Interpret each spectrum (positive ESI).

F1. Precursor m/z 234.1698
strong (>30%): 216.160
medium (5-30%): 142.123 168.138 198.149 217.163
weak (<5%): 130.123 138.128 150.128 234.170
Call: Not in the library, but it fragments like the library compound (CCC=CCCCNC(C=O)C(O)C(O)C(O)CO) offset by -42.0106 = -C2H2O. (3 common, 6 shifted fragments) So [M+H]+ of C11H23NO4. Treat the relationship as a lead only. Retention time: 94 s.
Peaks:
- m/z 138.128 C9H16N+
- m/z 150.128 C10H16N+
- m/z 168.138 C10H18NO+
- m/z 198.149 C11H20NO2+
- m/z 216.160 C11H22NO3+
- m/z 234.170 precursor

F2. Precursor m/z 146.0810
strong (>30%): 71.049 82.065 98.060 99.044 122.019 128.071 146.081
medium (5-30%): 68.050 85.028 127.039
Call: The ion is C6H12NO3+. Estimated probability 0.93. Retention time: 95 s.
Peaks:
- m/z 68.050 C4H6N+
- m/z 71.049 C4H7O+
- m/z 82.065 C5H8N+
- m/z 85.028 C4H5O2+
- m/z 98.060 C5H8NO+
- m/z 99.044 C5H7O2+
- m/z 128.071 C6H10NO2+
- m/z 146.081 precursor

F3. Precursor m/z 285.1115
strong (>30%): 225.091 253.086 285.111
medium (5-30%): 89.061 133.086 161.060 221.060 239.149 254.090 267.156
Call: The ion is C17H17O4+. Estimated probability 1.00. Retention time: 95 s.
Peaks:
- m/z 161.060 C10H9O2+
- m/z 221.060 C15H9O2+
- m/z 225.091 C15H13O2+
- m/z 253.086 C16H13O3+
- m/z 285.111 precursor

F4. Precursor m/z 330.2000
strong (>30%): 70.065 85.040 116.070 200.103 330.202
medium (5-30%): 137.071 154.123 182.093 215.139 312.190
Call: The ion is C15H28N3O5+. Class: Carboxylic acids and derivatives. Estimated probability 0.98. Retention time: 102 s.
Peaks:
- m/z 70.065 C4H8N+
- m/z 85.040 C3H5N2O+
- m/z 116.070 C5H10NO2+
- m/z 137.071 C7H9N2O+
- m/z 154.123 C9H16NO+
- m/z 182.093 C8H12N3O2+
- m/z 200.103 C8H14N3O3+
- m/z 215.139 C10H19N2O3+
- m/z 312.190 C15H26N3O4+
- m/z 330.202 precursor

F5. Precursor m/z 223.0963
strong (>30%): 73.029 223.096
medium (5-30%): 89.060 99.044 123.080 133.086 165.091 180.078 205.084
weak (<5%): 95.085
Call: The ion is C12H15O4+. Estimated probability 1.00. Retention time: 105 s.
Peaks:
- m/z 73.029 C3H5O2+
- m/z 89.060 C4H9O2+
- m/z 95.085 C7H11+
- m/z 99.044 C5H7O2+
- m/z 123.080 C8H11O+
- m/z 165.091 C10H13O2+
- m/z 180.078 C10H12O3+•
- m/z 223.096 precursor

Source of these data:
Source given for the study: environmental samples
Instrument: Q Exactive
Preparation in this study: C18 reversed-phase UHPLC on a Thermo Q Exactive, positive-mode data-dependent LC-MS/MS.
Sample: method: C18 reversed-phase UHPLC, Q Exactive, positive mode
Title: EMP 500 Metabolomics
Repository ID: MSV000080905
